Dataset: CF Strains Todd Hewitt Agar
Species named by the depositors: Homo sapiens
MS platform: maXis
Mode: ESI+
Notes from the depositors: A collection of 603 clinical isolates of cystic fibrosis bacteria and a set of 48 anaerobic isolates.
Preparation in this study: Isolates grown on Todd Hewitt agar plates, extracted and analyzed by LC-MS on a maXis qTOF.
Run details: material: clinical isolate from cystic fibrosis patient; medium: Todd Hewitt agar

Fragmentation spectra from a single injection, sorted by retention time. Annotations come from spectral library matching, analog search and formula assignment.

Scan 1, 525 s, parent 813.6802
strong, over 40%	184.0726 [C5H15NO4P+]
medium, 10 to 40%	106.9640	124.0863	141.0637	218.0458	281.0063	308.2943 [C20H38NO+]	320.1231 [C13H23NO6P+]	337.2699	338.2783 [C17H41NO3P+]	474.3732	531.9048	534.3420	564.6569	671.6506	673.4086	680.4426	685.4338
Result: [M+H]+ of SM 42:2;O2, C47H93N2O6P (rule-based lipid annotation). Sum composition; the individual chains are not resolved.

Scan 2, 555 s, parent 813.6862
strong, over 40%	184.0722 [C5H15NO4P+]
medium, 10 to 40%	166.0693	185.0769
weak, up to 10%	87.0430 [C4H7O2+]	125.0054	139.1389	151.0810	204.1264	239.1609	251.0547	339.2843	340.2994 [C24H38N+]	341.3600	366.1378	455.2398	528.4030	589.1497	748.9799
Result: [M+H]+ of SM 42:2;O2, C47H93N2O6P (rule-based lipid annotation).

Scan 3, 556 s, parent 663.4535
strong, over 40%	495.2666 [C30H40O4P+]	551.3287 [C34H48O4P+]	552.3319	607.3868 [C38H56O4P+ loss of C4H8]
medium, 10 to 40%	383.1399 [C22H24O4P+]	439.2044 [C26H32O4P+]	440.2025	496.2690	553.3339	608.3892	663.4562 [C42H64O4P+ (precursor)]
weak, up to 10%	251.0364	260.1766	274.1506	491.1384	495.0583	609.3937	661.4922
Result: C42H63O4P, [M+H]+: Tris(2,4-di-tert-butylphenyl)phosphate or an isomer (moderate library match). CC(C)(C)c1ccc(OP(=O)(Oc2ccc(C(C)(C)C)cc2C(C)(C)C)Oc2ccc(C(C)(C)C)cc2C(C)(C)C)c(C(C)(C)C)c1. Compound class: Organic acids and derivatives / Organic phosphoric acids and derivatives.

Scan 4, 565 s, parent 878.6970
strong, over 40%	184.0725 [C5H15NO4P+]
medium, 10 to 40%	82.9471	114.9299	162.0726	184.1004	195.1832	213.1041	234.9492	237.2217 [C16H29O+]	257.1421	284.8095	291.2311 [C19H31O2+]	349.2909	420.7890	549.4904	735.4885	843.3921	878.7083
Result: ether phosphatidylcholine; PC O-44:5; C52H96NO7P; [M+H]+.

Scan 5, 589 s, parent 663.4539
strong, over 40%	495.2647 [C30H40O4P+]	551.3271 [C34H48O4P+]	607.3915 [C38H56O4P+ loss of C4H8]
medium, 10 to 40%	439.2048 [C26H32O4P+]	496.2693	552.3306	553.3314	608.3882	663.4606
weak, up to 10%	269.1268	274.1821	384.1290	413.0288	413.2753	440.2104	441.2087	660.4579	661.4973
Result: Formula C42H63O4P, ion [M+H]+. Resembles Tris(2,4-di-tert-butylphenyl)phosphate (CC(C)(C)c1ccc(OP(=O)(Oc2ccc(C(C)(C)C)cc2C(C)(C)C)Oc2ccc(C(C)(C)C)cc2C(C)(C)C)c(C(C)(C)C)c1) but not peak for peak; possibly an isomer.
